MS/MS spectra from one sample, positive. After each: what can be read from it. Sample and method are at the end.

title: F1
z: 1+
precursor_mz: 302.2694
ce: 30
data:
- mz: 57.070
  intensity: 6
  assignment: "C4H9+"
- mz: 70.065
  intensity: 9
  assignment: "C4H8N+"
- mz: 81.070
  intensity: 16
  assignment: "C6H9+"
- mz: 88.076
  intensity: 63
  assignment: "C4H10NO+"
- mz: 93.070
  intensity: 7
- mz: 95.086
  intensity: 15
  assignment: "C7H11+"
- mz: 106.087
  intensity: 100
  assignment: "C4H12NO2+"
- mz: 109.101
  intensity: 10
  assignment: "C8H13+"
- mz: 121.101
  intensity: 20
  assignment: "C9H13+"
- mz: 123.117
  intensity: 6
  assignment: "C9H15+"
- mz: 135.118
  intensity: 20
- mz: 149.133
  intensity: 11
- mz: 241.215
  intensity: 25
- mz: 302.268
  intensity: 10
  assignment: "precursor"
-> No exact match. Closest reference: Lauryl diethanolamide, CCCCCCCCCCCC(=O)N(CCO)CCO ([M+H]+ 288.2533), shifted by +14.0157 (+CH2). That gives C17H35NO3 ([M+H]+). Treat the relationship as a lead only. Retention time: 376 s.

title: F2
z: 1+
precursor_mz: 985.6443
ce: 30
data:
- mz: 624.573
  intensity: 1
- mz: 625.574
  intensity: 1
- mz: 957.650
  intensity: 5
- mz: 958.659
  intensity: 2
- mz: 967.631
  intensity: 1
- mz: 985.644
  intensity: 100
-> No confident match or formula. Retention time: 376 s.

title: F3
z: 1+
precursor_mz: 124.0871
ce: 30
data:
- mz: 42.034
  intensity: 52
  assignment: "C2H4N+ (C4H6N2 lost)"
- mz: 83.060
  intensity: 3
  assignment: "C4H7N2+ (C2H3N lost)"
- mz: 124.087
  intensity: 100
  assignment: "precursor"
-> C6H10N3+; most likely C6H9N3 as [M+H]+. No structure assigned. Retention time: 377 s.
Candidates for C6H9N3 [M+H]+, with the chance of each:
2,4,6-trimethyl-1,3,5-triazine, Cc1nc(C)nc(C)n1: 43%
3,3'-Iminobispropanenitrile, N#CCCNCCC#N: 10%
2,5-dimethylpyrimidin-4-amine, Cc1ncc(C)c(N)n1: 3%
something else: 44%

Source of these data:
Sample origin: Staphylococcus xylosus
Acquired on: Thermo Orbitrap Exploris 120
Study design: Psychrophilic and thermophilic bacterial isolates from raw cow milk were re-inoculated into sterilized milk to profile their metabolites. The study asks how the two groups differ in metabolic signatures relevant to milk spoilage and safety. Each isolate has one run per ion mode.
Run details: group: psychrophile; strain: isolate E63; material: sterilized milk culture; treatment: psychrophilic isolate inoculated, 6.5 C for 10 days; method: positive ion mode
Dataset: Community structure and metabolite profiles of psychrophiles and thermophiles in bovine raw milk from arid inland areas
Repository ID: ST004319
